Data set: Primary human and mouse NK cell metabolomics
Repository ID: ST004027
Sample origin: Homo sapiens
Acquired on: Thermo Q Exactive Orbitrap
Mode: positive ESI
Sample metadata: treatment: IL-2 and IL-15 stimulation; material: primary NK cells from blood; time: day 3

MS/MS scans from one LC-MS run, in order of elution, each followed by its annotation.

spec = Spectrum(title=1, parent_mz=220.1177, z="1+", rt_sec=226, collision_energy=35, masses=np.array([67.055, 69.071, 72.045, 85.065, 90.055, 95.050, 98.024, 100.040, 103.076, 113.060, 116.034, 124.076, 142.086, 160.097, 166.087, 184.097, 202.107, 220.118]), heights=np.array([3, 4, 12, 11, 100, 5, 12, 3, 12, 3, 16, 15, 9, 3, 3, 19, 22, 10]), ann=["C5H7+", "C5H9+", "C3H6NO+", "C5H9O+", "C3H8NO2+", "C6H7O+", "C4H4NO2+", "C4H6NO2+", "C5H11O2+ (piece *C(O)C(C)(C)CO)", "C6H9O2+", "C4H6NO3+ (piece *C(=O)NCCC(=O)O)", "C7H10NO+", "C7H12NO2+", "C7H14NO3+ (piece *CNC(=O)C(O)C(C)(C)CO)", "C9H12NO2+", "C9H14NO3+", "C9H16NO4+", "C9H18NO5+ (precursor)"])
-> Neutral formula C9H17NO5 ([M+H]+); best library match pantothenic acid, SMILES OC(C(=O)NCCC(=O)O)C(C)(C)CO. Belongs to Organooxygen compounds.

spec = Spectrum(title=2, parent_mz=171.1125, z="1+", rt_sec=229, collision_energy=35, masses=np.array([72.045, 83.086, 89.071, 108.081, 114.091, 125.108, 126.091, 142.087, 143.118, 153.102, 154.086, 171.113]), heights=np.array([6, 3, 8, 3, 6, 59, 6, 4, 1, 3, 6, 100]), ann=["C3H6NO+", "C6H11+", "C3H9N2O+", "C7H10N+", "C6H12NO+", "C7H13N2+", "C7H12NO+", "C7H12NO2+", "", "C8H13N2O+", "C8H12NO2+", "C8H15N2O2+ (precursor)"])
-> The ion is C8H15N2O2+. Estimated probability 0.99.

spec = Spectrum(title=3, parent_mz=112.1123, z="1+", rt_sec=232, collision_energy=35, masses=np.array([67.055, 93.070, 95.086, 112.112]), heights=np.array([6, 2, 64, 100]), ann=["C5H7+", "", "C7H11+", "C7H14N+ (precursor)"])
-> The ion is C7H14N+. Estimated probability 1.00.

spec = Spectrum(title=4, parent_mz=810.5988, z="1+", rt_sec=235, collision_energy=35, masses=np.array([86.097, 98.891, 159.825, 184.074, 261.866, 442.173, 456.033, 459.894]), heights=np.array([16, 8, 8, 100, 9, 8, 9, 10]), ann=["C5H12N+", "", "", "C5H15NO4P+", "", "", "", ""])
-> PC 38:4, C46H84NO8P, [M+H]+; phosphatidylcholine by its class-specific fragments. Only the total of carbons and double bonds is known.

spec = Spectrum(title=5, parent_mz=228.1953, z="1+", rt_sec=239, collision_energy=35, masses=np.array([67.055, 69.071, 81.070, 83.086, 93.070, 95.086, 97.102, 107.087, 109.102, 119.086, 123.117, 133.102, 137.097, 147.117, 151.149, 175.149, 182.118, 210.114]), heights=np.array([31, 16, 42, 45, 9, 100, 29, 7, 61, 11, 10, 14, 7, 8, 9, 16, 11, 7]), ann=["C5H7+", "C5H9+", "C6H9+", "C6H11+", "C7H9+", "C7H11+", "C7H13+", "C8H11+", "C8H13+", "C9H11+", "C9H15+", "C10H13+", "", "C11H15+", "C11H19+", "C13H19+", "", ""])
-> The ion is C13H26NO2+. Estimated probability 1.00.

spec = Spectrum(title=6, parent_mz=212.0947, z="1+", rt_sec=246, collision_energy=35, masses=np.array([58.066, 59.050, 72.081, 88.076, 90.092, 123.011, 168.069, 212.095]), heights=np.array([1, 1, 5, 1, 12, 9, 4, 100]), ann=["C3H8N+", "C3H7O+", "C4H10N+", "C4H10NO+", "C4H12NO+", "C3H7O3S+", "C5H14NO3S+", "C7H18NO4S+ (precursor)"])
-> The ion is C7H18NO4S+. Class: Organic sulfonic acids and derivatives. Estimated probability 1.00.

spec = Spectrum(title=7, parent_mz=171.1124, z="1+", rt_sec=252, collision_energy=35, masses=np.array([72.045, 83.086, 89.071, 108.081, 114.092, 125.107, 126.091, 142.087, 153.102, 154.086, 171.113]), heights=np.array([4, 2, 7, 3, 5, 52, 6, 4, 2, 6, 100]), ann=["C3H6NO+", "C6H11+", "C3H9N2O+", "C7H10N+", "C6H12NO+", "C7H13N2+", "C7H12NO+", "C7H12NO2+", "C8H13N2O+", "C8H12NO2+", "C8H15N2O2+ (precursor)"])
-> The ion is C8H15N2O2+. Estimated probability 0.99.

spec = Spectrum(title=8, parent_mz=166.0860, z="1+", rt_sec=255, collision_energy=35, masses=np.array([103.055, 120.081, 131.049, 166.086]), heights=np.array([4, 100, 3, 2]), ann=["C8H7+", "C8H10N+", "C9H7O+", "C9H12NO2+ (precursor)"])
-> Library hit: Phenylalanine; C9H11NO2; [M+H]+; C(=O)(O)C(N)Cc1ccccc1. Class: Carboxylic acids and derivatives.

spec = Spectrum(title=9, parent_mz=112.1122, z="1+", rt_sec=256, collision_energy=35, masses=np.array([67.055, 93.071, 95.061, 95.086, 112.112]), heights=np.array([7, 2, 2, 60, 100]), ann=["C5H7+", "", "", "C7H11+", "C7H14N+ (precursor)"])
-> The ion is C7H14N+. Estimated probability 1.00.

spec = Spectrum(title=10, parent_mz=810.5981, z="1+", rt_sec=259, collision_energy=35, masses=np.array([86.097, 92.862, 184.074, 202.873, 406.979, 441.106, 479.106, 610.888, 620.615, 750.065]), heights=np.array([15, 11, 100, 11, 11, 11, 12, 11, 11, 13]), ann=["C5H12N+", "", "C5H15NO4P+", "", "", "", "", "", "C44H78N+", ""])
-> Fragments are those of a phosphatidylcholine. Mass fits PC 38:4, C46H84NO8P, as [M+H]+.

spec = Spectrum(title=11, parent_mz=120.0808, z="1+", rt_sec=266, collision_energy=35, masses=np.array([68.082, 74.061, 91.055, 93.070, 102.055, 103.055, 120.081]), heights=np.array([1, 2, 1, 6, 1, 21, 100]), ann=["", "", "C7H7+", "C7H9+", "", "C8H7+", "C8H10N+ (precursor)"])
-> The ion is C8H10N+. Estimated probability 1.00.

spec = Spectrum(title=12, parent_mz=212.0947, z="1+", rt_sec=269, collision_energy=35, masses=np.array([58.066, 59.050, 72.082, 90.092, 123.011, 168.069, 212.095]), heights=np.array([1, 1, 5, 13, 9, 4, 100]), ann=["C3H8N+", "C3H7O+", "C4H10N+", "C4H12NO+", "C3H7O3S+", "C5H14NO3S+", "C7H18NO4S+ (precursor)"])
-> The ion is C7H18NO4S+. Class: Organic sulfonic acids and derivatives. Estimated probability 1.00.
